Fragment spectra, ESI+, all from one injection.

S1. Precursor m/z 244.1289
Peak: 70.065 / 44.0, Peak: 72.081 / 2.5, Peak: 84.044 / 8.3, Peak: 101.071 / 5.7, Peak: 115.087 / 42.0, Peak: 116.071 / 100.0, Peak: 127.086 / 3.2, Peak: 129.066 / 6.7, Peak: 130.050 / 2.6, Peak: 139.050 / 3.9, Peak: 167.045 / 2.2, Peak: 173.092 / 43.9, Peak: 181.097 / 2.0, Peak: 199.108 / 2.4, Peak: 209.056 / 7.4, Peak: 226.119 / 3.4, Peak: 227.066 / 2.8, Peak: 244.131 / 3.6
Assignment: Ion C10H18N3O4+, likely [M+H]+ of C10H17N3O4; structure open. Retention 103 s.
Peaks:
- m/z 70.065 C4H8N+ (C6H10N2O4 lost)
- m/z 84.044 C4H6NO+ (C6H12N2O3 lost)
- m/z 101.071 C4H9N2O+ (C6H9NO3 lost)
- m/z 115.087 C5H11N2O+ (C5H7NO3 lost)
- m/z 116.071 C5H10NO2+ (C5H8N2O2 lost)
- m/z 129.066 C5H9N2O2+ (C5H9NO2 lost)
- m/z 173.092 C7H13N2O3+ (C3H5NO lost)
- m/z 244.131 precursor
Chance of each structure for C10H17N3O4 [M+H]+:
- alanylglycyl-proline, CC(N)C(=O)NCC(=O)N1CCCC1C(=O)O, p=30%
- CC(N)C(=O)NCC(=O)OC(=O)C1CCCN1, p=3%
- CC(N)C(=O)N(CC(=O)O)C(=O)C1CCCN1, p=3%
- not listed, p=64%

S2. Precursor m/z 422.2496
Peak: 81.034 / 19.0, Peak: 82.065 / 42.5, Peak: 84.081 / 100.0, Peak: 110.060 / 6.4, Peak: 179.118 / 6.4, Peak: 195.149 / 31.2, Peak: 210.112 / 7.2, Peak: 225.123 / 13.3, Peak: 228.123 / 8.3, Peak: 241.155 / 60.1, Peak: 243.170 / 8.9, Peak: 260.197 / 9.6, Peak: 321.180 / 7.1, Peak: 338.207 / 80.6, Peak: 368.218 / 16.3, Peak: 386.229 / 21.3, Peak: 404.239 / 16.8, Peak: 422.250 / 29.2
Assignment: Ion C18H36N3O8+, likely [M+H]+ of C18H35N3O8; structure open. Likely class: Carboxylic acids and derivatives. Retention 102 s.
Peaks:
- m/z 81.034 C5H5O+
- m/z 82.065 C5H8N+
- m/z 84.081 C5H10N+
- m/z 110.060 C6H8NO+
- m/z 179.118 C10H15N2O+
- m/z 195.149 C11H19N2O+
- m/z 210.112 C11H16NO3+
- m/z 225.123 C11H17N2O3+ (C7H19NO5 lost)
- m/z 228.123 C11H18NO4+ (C7H18N2O4 lost)
- m/z 241.155 C12H21N2O3+ (C6H15NO5 lost)
- m/z 243.170 C12H23N2O3+ (C6H13NO5 lost)
- m/z 260.197 C12H26N3O3+ (C6H10O5 lost)
- m/z 321.180 C17H25N2O4+ (CH11NO4 lost)
- m/z 338.207 C17H28N3O4+ (CH8O4 lost)
- m/z 368.218 C18H30N3O5+ (3 H2O lost)
- m/z 386.229 C18H32N3O6+ (2 H2O lost)
- m/z 404.239 C18H34N3O7+ (H2O lost)
- m/z 422.250 precursor

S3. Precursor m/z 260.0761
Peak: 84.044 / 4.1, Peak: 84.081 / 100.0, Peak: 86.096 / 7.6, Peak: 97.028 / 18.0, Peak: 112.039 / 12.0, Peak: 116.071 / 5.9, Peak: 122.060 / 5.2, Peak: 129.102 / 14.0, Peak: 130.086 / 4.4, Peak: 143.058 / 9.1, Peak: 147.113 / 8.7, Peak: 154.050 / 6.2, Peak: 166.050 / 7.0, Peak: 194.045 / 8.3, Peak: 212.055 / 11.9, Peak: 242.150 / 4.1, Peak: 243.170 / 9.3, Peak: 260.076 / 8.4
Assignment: Best ion formula, uncertain: C10H14NO7+. Retention 98 s.
Peaks:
- m/z 84.044 C4H6NO+ (C6H8O6 lost)
- m/z 84.081 C5H10N+ (C5H4O7 lost)
- m/z 97.028 C5H5O2+ (C5H9NO5 lost)
- m/z 112.039 C5H6NO2+ (C5H8O5 lost)
- m/z 116.071 C5H10NO2+ (C5H4O5 lost)
- m/z 122.060 C7H8NO+ (C3H6O6 lost)
- m/z 130.086 C6H12NO2+ (C4H2O5 lost)
- m/z 154.050 C7H8NO3+ (C3H6O4 lost)
- m/z 166.050 C8H8NO3+ (C2H6O4 lost)
- m/z 194.045 C9H8NO4+ (CH6O3 lost)
- m/z 212.055 C9H10NO5+ (CH4O2 lost)
- m/z 260.076 precursor

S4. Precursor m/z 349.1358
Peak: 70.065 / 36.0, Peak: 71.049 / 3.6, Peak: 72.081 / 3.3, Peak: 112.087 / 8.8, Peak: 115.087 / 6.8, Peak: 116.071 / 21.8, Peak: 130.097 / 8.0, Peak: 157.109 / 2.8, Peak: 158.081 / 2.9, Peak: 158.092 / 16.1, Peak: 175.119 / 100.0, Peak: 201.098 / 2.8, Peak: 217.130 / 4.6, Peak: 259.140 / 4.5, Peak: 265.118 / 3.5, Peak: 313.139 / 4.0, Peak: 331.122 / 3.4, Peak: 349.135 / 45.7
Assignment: Ion C12H21N4O8+, likely [M+H]+ of C12H20N4O8; structure open. Likely class: Carboxylic acids and derivatives. Retention 104 s.
Peaks:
- m/z 70.065 C4H8N+
- m/z 112.087 C5H10N3+
- m/z 115.087 C5H11N2O+
- m/z 116.071 C5H10NO2+
- m/z 130.097 C5H12N3O+
- m/z 158.092 C6H12N3O2+ (C6H9NO6 lost)
- m/z 175.119 C6H15N4O2+ (C6H6O6 lost)
- m/z 217.130 C8H17N4O3+ (C4H4O5 lost)
- m/z 259.140 C10H19N4O4+ (C2H2O4 lost)
- m/z 349.135 precursor
Chance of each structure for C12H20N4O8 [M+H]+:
- N=C(N)NCCCC(NC(=O)C(O)(CC(=O)O)CC(=O)O)C(=O)O, p=17%
- NC(N)=NCCCC(N)C(=O)OC(=O)CC(O)(CC(=O)O)C(=O)O, p=4%
- N2-(2-Carboxymethyl-2-hydroxysuccinoyl)arginine, COC(=O)C(O)(CC(=O)O)C(=O)NC(CCCNC(=N)N)C(=O)O, p=3%
- not listed, p=76%

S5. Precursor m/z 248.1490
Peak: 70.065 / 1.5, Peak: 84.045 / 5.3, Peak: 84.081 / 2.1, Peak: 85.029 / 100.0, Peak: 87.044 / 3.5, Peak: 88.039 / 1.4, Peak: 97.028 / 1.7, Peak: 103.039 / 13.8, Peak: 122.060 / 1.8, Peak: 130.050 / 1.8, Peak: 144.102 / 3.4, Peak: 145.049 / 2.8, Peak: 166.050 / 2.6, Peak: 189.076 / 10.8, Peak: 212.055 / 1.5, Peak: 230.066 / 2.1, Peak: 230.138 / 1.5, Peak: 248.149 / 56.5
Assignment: Lipid: CAR 4:0;O (C11H21NO5, [M+H]+). The places of the oxygens and of any double bond are not determined. Retention 102 s.
Peaks:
- m/z 84.045 C4H6NO+ (C7H16O4 lost)
- m/z 85.029 C4H5O2+ (C7H17NO3 lost)
- m/z 103.039 C4H7O3+ (C7H15NO2 lost)
- m/z 189.076 C8H13O5+ (C3H9N lost)
- m/z 248.149 precursor

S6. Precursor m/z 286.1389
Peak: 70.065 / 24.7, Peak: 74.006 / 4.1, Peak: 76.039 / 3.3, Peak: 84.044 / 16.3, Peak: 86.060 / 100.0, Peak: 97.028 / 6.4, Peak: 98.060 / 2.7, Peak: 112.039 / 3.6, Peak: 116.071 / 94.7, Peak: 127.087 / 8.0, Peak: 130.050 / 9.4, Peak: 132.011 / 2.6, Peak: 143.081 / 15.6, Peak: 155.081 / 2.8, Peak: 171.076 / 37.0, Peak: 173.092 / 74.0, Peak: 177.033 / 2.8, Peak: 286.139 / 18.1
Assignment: Ion C12H20N3O5+, likely [M+H]+ of C12H19N3O5; structure open. Retention 101 s.
Peaks:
- m/z 70.065 C4H8N+
- m/z 84.044 C4H6NO+
- m/z 86.060 C4H8NO+
- m/z 97.028 C5H5O2+ (C7H15N3O3 lost)
- m/z 116.071 C5H10NO2+ (C7H10N2O3 lost)
- m/z 127.087 C6H11N2O+ (C6H9NO4 lost)
- m/z 130.050 C5H8NO3+ (C7H12N2O2 lost)
- m/z 143.081 C6H11N2O2+ (C6H9NO3 lost)
- m/z 171.076 C7H11N2O3+ (C5H9NO2 lost)
- m/z 173.092 C7H13N2O3+ (C5H7NO2 lost)
- m/z 286.139 precursor
Chance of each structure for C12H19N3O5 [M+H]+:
- O=C(NCC(=O)N1CCCC1C(=O)O)C1CC(O)CN1 (in silico), p=22%
- not listed, p=78%

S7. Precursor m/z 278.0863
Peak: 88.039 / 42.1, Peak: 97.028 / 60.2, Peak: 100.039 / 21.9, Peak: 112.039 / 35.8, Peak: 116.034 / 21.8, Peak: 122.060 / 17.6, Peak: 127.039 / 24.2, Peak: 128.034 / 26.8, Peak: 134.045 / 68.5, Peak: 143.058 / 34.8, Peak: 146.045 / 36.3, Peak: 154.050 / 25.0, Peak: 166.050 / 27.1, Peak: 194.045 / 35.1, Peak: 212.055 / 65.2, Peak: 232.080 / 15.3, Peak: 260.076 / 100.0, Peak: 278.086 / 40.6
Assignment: Ion formula C10H16NO8+; adduct and structure open. Likely class: Carboxylic acids and derivatives. Retention 97 s.
Peaks:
- m/z 88.039 C3H6NO2+ (C7H10O6 lost)
- m/z 97.028 C5H5O2+ (C5H11NO6 lost)
- m/z 100.039 C4H6NO2+ (C6H10O6 lost)
- m/z 112.039 C5H6NO2+ (C5H10O6 lost)
- m/z 116.034 C4H6NO3+ (C6H10O5 lost)
- m/z 122.060 C7H8NO+ (C3H8O7 lost)
- m/z 127.039 C6H7O3+ (C4H9NO5 lost)
- m/z 128.034 C5H6NO3+ (C5H10O5 lost)
- m/z 134.045 C4H8NO4+ (C6H8O4 lost)
- m/z 146.045 C5H8NO4+ (C5H8O4 lost)
- m/z 154.050 C7H8NO3+ (C3H8O5 lost)
- m/z 166.050 C8H8NO3+ (C2H8O5 lost)
- m/z 194.045 C9H8NO4+ (CH8O4 lost)
- m/z 212.055 C9H10NO5+ (CH6O3 lost)
- m/z 260.076 C10H14NO7+ (H2O lost)
- m/z 278.086 precursor

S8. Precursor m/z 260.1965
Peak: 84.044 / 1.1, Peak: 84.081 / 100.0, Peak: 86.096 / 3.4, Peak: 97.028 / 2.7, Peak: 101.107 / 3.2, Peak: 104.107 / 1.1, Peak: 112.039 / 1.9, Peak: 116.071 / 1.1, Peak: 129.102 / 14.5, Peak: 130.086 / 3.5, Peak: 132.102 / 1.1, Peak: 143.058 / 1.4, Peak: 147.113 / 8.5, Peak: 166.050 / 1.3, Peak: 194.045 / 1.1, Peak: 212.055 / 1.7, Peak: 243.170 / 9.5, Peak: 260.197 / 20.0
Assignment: [M+H]+ of H-Lys-Leu-OH (C12H25N3O3); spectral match. CC(C)CC(NC(=O)C(N)CCCCN)C(=O)O No standard was run, so an isomer is possible. Belongs to Carboxylic acids and derivatives. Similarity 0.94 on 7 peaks. Retention 100 s.
Peaks:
- m/z 84.081 C5H10N+ (C7H16N2O3 lost)
- m/z 86.096 C5H12N+ (C7H14N2O3 lost)
- m/z 101.107 C5H13N2+ (C7H13NO3 lost)
- m/z 129.102 C6H13N2O+ (C6H13NO2 lost)
- m/z 130.086 C6H12NO2+ (C6H14N2O lost)
- m/z 132.102 C6H14NO2+ (C6H12N2O lost)
- m/z 147.113 C6H15N2O2+ (C6H11NO lost)
- m/z 243.170 C12H23N2O3+ (NH3 lost)
- m/z 260.197 precursor

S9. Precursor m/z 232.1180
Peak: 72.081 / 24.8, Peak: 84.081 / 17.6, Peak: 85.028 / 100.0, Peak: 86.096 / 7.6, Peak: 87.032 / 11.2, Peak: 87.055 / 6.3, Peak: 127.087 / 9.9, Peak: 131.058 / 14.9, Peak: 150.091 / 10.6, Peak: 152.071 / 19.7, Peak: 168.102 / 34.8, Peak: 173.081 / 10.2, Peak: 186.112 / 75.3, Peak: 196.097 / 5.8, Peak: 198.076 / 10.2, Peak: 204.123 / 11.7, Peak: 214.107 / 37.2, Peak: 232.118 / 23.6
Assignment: Best ion formula, uncertain: C10H18NO5+. Retention 100 s.
Peaks:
- m/z 72.081 C4H10N+ (C6H8O5 lost)
- m/z 84.081 C5H10N+ (C5H8O5 lost)
- m/z 85.028 C4H5O2+ (C6H13NO3 lost)
- m/z 86.096 C5H12N+ (C5H6O5 lost)
- m/z 150.091 C9H12NO+ (CH6O4 lost)
- m/z 152.071 C8H10NO2+ (C2H8O3 lost)
- m/z 168.102 C9H14NO2+ (CH2O2 + H2O lost)
- m/z 173.081 C8H13O4+ (C2H5NO lost)
- m/z 186.112 C9H16NO3+ (CH2O2 lost)
- m/z 196.097 C10H14NO3+ (2 H2O lost)
- m/z 198.076 C9H12NO4+ (CH6O lost)
- m/z 204.123 C9H18NO4+ (CO lost)
- m/z 214.107 C10H16NO4+ (H2O lost)
- m/z 232.118 precursor

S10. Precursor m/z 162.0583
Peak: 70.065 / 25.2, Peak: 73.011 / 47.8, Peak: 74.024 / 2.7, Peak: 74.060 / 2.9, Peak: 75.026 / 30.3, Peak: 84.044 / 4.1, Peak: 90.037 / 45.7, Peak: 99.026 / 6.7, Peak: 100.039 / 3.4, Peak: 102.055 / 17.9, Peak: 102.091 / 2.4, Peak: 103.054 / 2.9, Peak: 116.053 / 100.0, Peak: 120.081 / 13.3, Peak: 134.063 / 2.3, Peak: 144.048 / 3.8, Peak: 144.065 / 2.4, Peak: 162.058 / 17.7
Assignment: Ion formula C6H12NO2S+; adduct and structure open. Retention 106 s.
Peaks:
- m/z 70.065 C4H8N+ (C2H4O2S lost)
- m/z 73.011 C3H5S+ (C3H7NO2 lost)
- m/z 75.026 C3H7S+ (C3H5NO2 lost)
- m/z 84.044 C4H6NO+ (C2H6OS lost)
- m/z 90.037 C3H8NS+ (C3H4O2 lost)
- m/z 99.026 C5H7S+ (CH5NO2 lost)
- m/z 102.055 C4H8NO2+ (C2H4S lost)
- m/z 116.053 C5H10NS+ (CH2O2 lost)
- m/z 162.058 precursor
Chance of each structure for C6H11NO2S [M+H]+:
- 2-methyl-1,3-thiazinane-4-carboxylic acid, CC1NC(C(=O)O)CCS1, p=7%
- 2-(ethenylamino)-4-sulfanylbutanoic acid, C=CNC(CCS)C(=O)O, p=6%
- O=C1SCCC1NCCO (in silico), p=5%
- not listed, p=82%

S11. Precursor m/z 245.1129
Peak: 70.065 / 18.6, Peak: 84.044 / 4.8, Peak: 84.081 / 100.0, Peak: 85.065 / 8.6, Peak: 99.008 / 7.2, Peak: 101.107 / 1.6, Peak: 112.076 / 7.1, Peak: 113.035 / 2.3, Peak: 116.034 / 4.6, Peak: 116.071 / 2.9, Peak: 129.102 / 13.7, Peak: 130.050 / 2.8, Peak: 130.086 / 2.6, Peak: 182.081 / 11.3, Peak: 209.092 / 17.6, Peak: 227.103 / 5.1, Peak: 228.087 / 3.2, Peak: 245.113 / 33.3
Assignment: Ion C10H17N2O5+, likely [M+H]+ of C10H16N2O5; structure open. Retention 98 s.
Peaks:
- m/z 70.065 C4H8N+ (C6H9NO5 lost)
- m/z 84.044 C4H6NO+ (C6H11NO4 lost)
- m/z 84.081 C5H10N+ (C5H7NO5 lost)
- m/z 85.065 C5H9O+ (C5H8N2O4 lost)
- m/z 99.008 C4H3O3+ (C6H14N2O2 lost)
- m/z 112.076 C6H10NO+ (C4H7NO4 lost)
- m/z 116.034 C4H6NO3+ (C6H11NO2 lost)
- m/z 129.102 C6H13N2O+ (C4H4O4 lost)
- m/z 182.081 C9H12NO3+ (CH5NO2 lost)
- m/z 209.092 C10H13N2O3+ (2 H2O lost)
- m/z 227.103 C10H15N2O4+ (H2O lost)
- m/z 245.113 precursor
Chance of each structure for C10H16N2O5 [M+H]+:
- Prolylglutamic acid, O=C(O)CCC(NC(=O)C1CCCN1)C(=O)O, p=6%
- 6-amino-2-[[(Z)-3-carboxyprop-2-enoyl]amino]hexanoic acid, NCCCCC(NC(=O)C=CC(=O)O)C(=O)O, p=4%
- not listed, p=90%

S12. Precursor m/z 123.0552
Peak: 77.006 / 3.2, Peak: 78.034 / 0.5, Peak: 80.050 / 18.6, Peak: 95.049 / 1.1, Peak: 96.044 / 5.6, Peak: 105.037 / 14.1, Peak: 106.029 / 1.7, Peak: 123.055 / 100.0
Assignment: [M+H]+ of C6H6N2O: Nicotinamide, NC(=O)c1cccnc1. Likely class: Pyridines and derivatives. Retention 104 s.
Peaks:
- m/z 80.050 C5H6N+ (HNCO lost)
- m/z 96.044 C5H6NO+ (HCN lost)
- m/z 106.029 C6H4NO+ (NH3 lost)
- m/z 123.055 precursor
Chance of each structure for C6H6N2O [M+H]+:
- Nicotinamide, NC(=O)c1cccnc1, p=96%
- not listed, p=4%

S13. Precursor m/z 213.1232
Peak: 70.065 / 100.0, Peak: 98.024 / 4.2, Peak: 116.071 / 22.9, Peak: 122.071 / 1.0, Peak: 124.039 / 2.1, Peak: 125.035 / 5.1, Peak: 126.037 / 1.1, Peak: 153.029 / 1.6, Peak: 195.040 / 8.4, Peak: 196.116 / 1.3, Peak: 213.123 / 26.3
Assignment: Ion C10H17N2O3+, likely [M+H]+ of C10H16N2O3; structure open. Likely class: Carboxylic acids and derivatives. Retention 101 s.
Peaks:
- m/z 70.065 C4H8N+ (C6H9NO3 lost)
- m/z 98.024 C4H4NO2+ (C6H13NO lost)
- m/z 116.071 C5H10NO2+ (C5H7NO lost)
- m/z 125.035 C5H5N2O2+ (C5H12O lost)
- m/z 213.123 precursor
Chance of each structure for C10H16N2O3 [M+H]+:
- Pro-Pro, O=C(O)C1CCCN1C(=O)C1CCCN1, p=48%
- 1-[2-(prop-2-enylamino)acetyl]pyrrolidine-2-carboxylic acid, C=CCNCC(=O)N1CCCC1C(=O)O (in silico), p=4%
- not listed, p=48%

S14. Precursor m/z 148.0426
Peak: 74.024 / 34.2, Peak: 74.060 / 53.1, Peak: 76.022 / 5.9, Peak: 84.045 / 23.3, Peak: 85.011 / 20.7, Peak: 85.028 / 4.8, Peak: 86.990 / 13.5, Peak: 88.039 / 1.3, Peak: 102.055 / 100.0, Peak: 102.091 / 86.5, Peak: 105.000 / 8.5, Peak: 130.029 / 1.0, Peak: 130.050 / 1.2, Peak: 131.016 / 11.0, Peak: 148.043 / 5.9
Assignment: Ion formula C5H10NO2S+; adduct and structure open. Retention 103 s.
Peaks:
- m/z 74.024 C2H4NO2+ (C3H6S lost)
- m/z 74.060 C3H8NO+ (C2H2OS lost)
- m/z 76.022 C2H6NS+ (C3H4O2 lost)
- m/z 84.045 C4H6NO+ (CH4OS lost)
- m/z 85.011 C4H5S+ (CH5NO2 lost)
- m/z 85.028 C4H5O2+ (CH5NS lost)
- m/z 86.990 C3H3OS+ (C2H7NO lost)
- m/z 102.055 C4H8NO2+ (CH2S lost)
- m/z 105.000 C3H5O2S+ (C2H5N lost)
- m/z 131.016 C5H7O2S+ (NH3 lost)
- m/z 148.043 precursor
Chance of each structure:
- Methionine sulfoxide, C[S+]([O-])CCC(N)C(=O)O as [M+H-H2O]+, p=13%
- S-Vinylcysteine, C=CSCC(N)C(=O)O as [M+H]+, p=3%
- not listed, p=84%

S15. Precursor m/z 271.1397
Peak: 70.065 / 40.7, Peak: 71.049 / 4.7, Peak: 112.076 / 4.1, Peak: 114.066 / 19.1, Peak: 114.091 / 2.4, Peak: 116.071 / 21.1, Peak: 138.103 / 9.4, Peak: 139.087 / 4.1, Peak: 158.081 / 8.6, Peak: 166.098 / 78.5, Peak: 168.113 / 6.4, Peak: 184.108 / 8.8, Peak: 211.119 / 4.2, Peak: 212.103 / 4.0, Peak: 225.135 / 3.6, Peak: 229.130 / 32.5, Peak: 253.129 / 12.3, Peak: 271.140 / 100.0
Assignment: Ion C11H19N4O4+, likely [M+H]+ of C11H18N4O4; structure open. Likely class: Carboxylic acids and derivatives. Retention 106 s.
Peaks:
- m/z 70.065 C4H8N+
- m/z 71.049 C4H7O+
- m/z 112.076 C6H10NO+ (C5H9N3O3 lost)
- m/z 114.066 C4H8N3O+ (C7H11NO3 lost)
- m/z 116.071 C5H10NO2+ (C6H9N3O2 lost)
- m/z 138.103 C7H12N3+ (C4H7NO4 lost)
- m/z 139.087 C7H11N2O+ (C4H8N2O3 lost)
- m/z 158.081 C7H12NO3+ (C4H7N3O lost)
- m/z 166.098 C8H12N3O+ (C3H7NO3 lost)
- m/z 168.113 C8H14N3O+ (C3H5NO3 lost)
- m/z 184.108 C8H14N3O2+ (C3H5NO2 lost)
- m/z 211.119 C9H15N4O2+ (C2H4O2 lost)
- m/z 212.103 C9H14N3O3+ (C2H5NO lost)
- m/z 225.135 C10H17N4O2+ (CH2O2 lost)
- m/z 229.130 C9H17N4O3+ (C2H2O lost)
- m/z 253.129 C11H17N4O3+ (H2O lost)
- m/z 271.140 precursor
Chance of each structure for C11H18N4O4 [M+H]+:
- CC(=O)NC(CCCN=C1NC(=O)C(C)N1)C(=O)O (in silico), p=20%
- not listed, p=80%

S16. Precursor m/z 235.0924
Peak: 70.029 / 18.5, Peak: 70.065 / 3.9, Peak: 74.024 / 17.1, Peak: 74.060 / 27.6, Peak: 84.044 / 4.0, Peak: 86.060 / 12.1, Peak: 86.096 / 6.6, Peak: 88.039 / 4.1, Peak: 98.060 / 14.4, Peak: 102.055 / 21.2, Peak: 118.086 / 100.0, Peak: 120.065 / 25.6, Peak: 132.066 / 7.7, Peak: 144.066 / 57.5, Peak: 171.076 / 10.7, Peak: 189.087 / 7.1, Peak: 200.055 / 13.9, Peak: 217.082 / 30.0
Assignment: Ion C8H15N2O6+, likely [M+H]+ of C8H14N2O6; structure open. Retention 103 s.
Peaks:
- m/z 70.029 C3H4NO+ (C5H11NO5 lost)
- m/z 74.024 C2H4NO2+ (C6H11NO4 lost)
- m/z 74.060 C3H8NO+ (C5H7NO5 lost)
- m/z 84.044 C4H6NO+ (C4H9NO5 lost)
- m/z 86.060 C4H8NO+ (C4H7NO5 lost)
- m/z 86.096 C5H12N+ (C3H3NO6 lost)
- m/z 88.039 C3H6NO2+ (C5H9NO4 lost)
- m/z 98.060 C5H8NO+ (C3H7NO5 lost)
- m/z 102.055 C4H8NO2+ (C4H7NO4 lost)
- m/z 118.086 C5H12NO2+ (C3H3NO4 lost)
- m/z 120.065 C4H10NO3+ (C4H5NO3 lost)
- m/z 132.066 C5H10NO3+ (C3H5NO3 lost)
- m/z 144.066 C6H10NO3+ (C2H5NO3 lost)
- m/z 171.076 C7H11N2O3+ (CH2O2 + H2O lost)
- m/z 189.087 C7H13N2O4+ (CH2O2 lost)
- m/z 200.055 C8H10NO5+ (H2O + NH3 lost)
- m/z 217.082 C8H13N2O5+ (H2O lost)
Chance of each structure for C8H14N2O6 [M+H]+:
- beta-aspartyl-threonine, CC(O)C(NC(=O)CC(N)C(=O)O)C(=O)O, p=28%
- aspartylthreonine, CC(O)C(NC(=O)C(N)CC(=O)O)C(=O)O, p=5%
- not listed, p=67%

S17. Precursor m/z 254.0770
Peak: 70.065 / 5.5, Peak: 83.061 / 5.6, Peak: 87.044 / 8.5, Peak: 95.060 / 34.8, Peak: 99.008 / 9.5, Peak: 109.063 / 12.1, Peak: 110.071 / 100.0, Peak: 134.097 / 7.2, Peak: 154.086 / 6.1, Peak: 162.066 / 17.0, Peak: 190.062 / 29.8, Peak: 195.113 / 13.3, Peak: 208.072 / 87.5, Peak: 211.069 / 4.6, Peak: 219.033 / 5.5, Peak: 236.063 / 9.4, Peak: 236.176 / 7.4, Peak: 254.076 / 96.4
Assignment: Ion C10H12N3O5+, likely [M+H]+ of C10H11N3O5; structure open. Retention 108 s.
Peaks:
- m/z 70.065 C4H8N+ (C6H4N2O5 lost)
- m/z 83.061 C4H7N2+ (C6H5NO5 lost)
- m/z 87.044 C4H7O2+ (C6H5N3O3 lost)
- m/z 95.060 C5H7N2+ (C5H5NO5 lost)
- m/z 99.008 C4H3O3+ (C6H9N3O2 lost)
- m/z 109.063 C5H7N3+•
- m/z 110.071 C5H8N3+ (C5H4O5 lost)
- m/z 134.097 C9H12N+ (CN2O5 lost)
- m/z 154.086 C8H12NO2+ (C2N2O3 lost)
- m/z 162.066 C8H8N3O+ (C2H4O4 lost)
- m/z 190.062 C9H8N3O2+ (CH2O2 + H2O lost)
- m/z 208.072 C9H10N3O3+ (CH2O2 lost)
- m/z 254.076 precursor
Chance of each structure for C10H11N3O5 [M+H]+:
- O=C(O)C=CC(=O)NC(Cc1cnc[nH]1)C(=O)O (in silico), p=20%
- NC(Cc1cnc[nH]1)C(=O)OC(=O)C=CC(=O)O, p=4%
- not listed, p=76%

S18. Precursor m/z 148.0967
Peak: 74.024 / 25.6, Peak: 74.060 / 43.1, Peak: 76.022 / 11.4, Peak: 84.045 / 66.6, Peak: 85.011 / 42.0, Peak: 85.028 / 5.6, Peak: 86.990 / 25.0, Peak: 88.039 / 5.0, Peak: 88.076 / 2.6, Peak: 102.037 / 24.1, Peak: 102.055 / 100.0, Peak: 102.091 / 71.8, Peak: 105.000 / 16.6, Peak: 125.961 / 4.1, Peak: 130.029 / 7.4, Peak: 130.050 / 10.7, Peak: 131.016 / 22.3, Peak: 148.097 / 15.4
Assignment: Ion formula C6H14NO3+; adduct and structure open. Retention 102 s.
Peaks:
- m/z 74.024 C2H4NO2+ (C4H10O lost)
- m/z 74.060 C3H8NO+ (C3H6O2 lost)
- m/z 84.045 C4H6NO+ (C2H8O2 lost)
- m/z 85.028 C4H5O2+ (C2H9NO lost)
- m/z 88.039 C3H6NO2+ (C3H8O lost)
- m/z 102.055 C4H8NO2+ (C2H6O lost)
- m/z 102.091 C5H12NO+ (CH2O2 lost)
- m/z 148.097 precursor

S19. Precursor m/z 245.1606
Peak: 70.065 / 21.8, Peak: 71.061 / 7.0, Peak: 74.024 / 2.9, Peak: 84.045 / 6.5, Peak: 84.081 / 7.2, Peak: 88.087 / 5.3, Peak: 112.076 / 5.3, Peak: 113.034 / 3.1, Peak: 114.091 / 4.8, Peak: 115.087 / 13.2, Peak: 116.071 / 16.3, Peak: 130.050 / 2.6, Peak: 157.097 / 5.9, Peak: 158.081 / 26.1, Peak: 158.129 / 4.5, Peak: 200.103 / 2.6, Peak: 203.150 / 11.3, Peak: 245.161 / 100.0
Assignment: Ion C10H21N4O3+, likely [M+H]+ of C10H20N4O3; structure open. Likely class: Carboxylic acids and derivatives. Retention 107 s.
Peaks:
- m/z 70.065 C4H8N+ (C6H13N3O3 lost)
- m/z 71.061 C3H7N2+ (C7H14N2O3 lost)
- m/z 74.024 C2H4NO2+ (C8H17N3O lost)
- m/z 84.045 C4H6NO+ (C6H15N3O2 lost)
- m/z 84.081 C5H10N+ (C5H11N3O3 lost)
- m/z 88.087 C3H10N3+ (C7H11NO3 lost)
- m/z 112.076 C6H10NO+ (C4H11N3O2 lost)
- m/z 113.034 C4H5N2O2+ (C6H16N2O lost)
- m/z 114.091 C6H12NO+ (C4H9N3O2 lost)
- m/z 115.087 C5H11N2O+ (C5H10N2O2 lost)
- m/z 116.071 C5H10NO2+ (C5H11N3O lost)
- m/z 130.050 C5H8NO3+ (C5H13N3 lost)
- m/z 157.097 C7H13N2O2+ (C3H8N2O lost)
- m/z 158.081 C7H12NO3+ (C3H9N3 lost)
- m/z 158.129 C7H16N3O+ (C3H5NO2 lost)
- m/z 200.103 C8H14N3O3+ (C2H7N lost)
- m/z 203.150 C8H19N4O2+ (C2H2O lost)
- m/z 245.161 precursor
Chance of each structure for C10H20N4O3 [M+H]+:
- CC(=O)NC(CCCNC(=N)N(C)C)C(=O)O (in silico), p=10%
- CN=C(NC)NCCCC(NC(C)=O)C(=O)O (in silico), p=4%
- not listed, p=86%

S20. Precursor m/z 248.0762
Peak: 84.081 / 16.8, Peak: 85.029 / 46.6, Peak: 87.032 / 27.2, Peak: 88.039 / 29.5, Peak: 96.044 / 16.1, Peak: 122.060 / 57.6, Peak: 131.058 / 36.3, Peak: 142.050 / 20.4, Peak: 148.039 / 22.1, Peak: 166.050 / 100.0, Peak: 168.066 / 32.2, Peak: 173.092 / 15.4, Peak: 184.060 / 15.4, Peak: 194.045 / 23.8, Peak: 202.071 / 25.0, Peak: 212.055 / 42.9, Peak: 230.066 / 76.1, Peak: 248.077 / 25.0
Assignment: Ion C9H14NO7+, likely [M+H]+ of C9H13NO7; structure open. Retention 99 s.
Peaks:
- m/z 84.081 C5H10N+ (C4H4O7 lost)
- m/z 85.029 C4H5O2+ (C5H9NO5 lost)
- m/z 88.039 C3H6NO2+ (C6H8O5 lost)
- m/z 96.044 C5H6NO+ (C4H8O6 lost)
- m/z 122.060 C7H8NO+ (C2H6O6 lost)
- m/z 142.050 C6H8NO3+ (C3H6O4 lost)
- m/z 148.039 C8H6NO2+ (CH8O5 lost)
- m/z 166.050 C8H8NO3+ (CH6O4 lost)
- m/z 168.066 C8H10NO3+ (CH4O4 lost)
- m/z 184.060 C8H10NO4+ (CH2O2 + H2O lost)
- m/z 194.045 C9H8NO4+ (3 H2O lost)
- m/z 202.071 C8H12NO5+ (CH2O2 lost)
- m/z 212.055 C9H10NO5+ (2 H2O lost)
- m/z 230.066 C9H12NO6+ (H2O lost)
- m/z 248.077 precursor

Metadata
Source: Penicillium
Instrument: Q Exactive
Time: 1 month
Extract: methanol-water (1:1)
Material: fungal Mycelia
Method: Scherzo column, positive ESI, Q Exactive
Title: Tomato Endophyte Positive Mode
Accession: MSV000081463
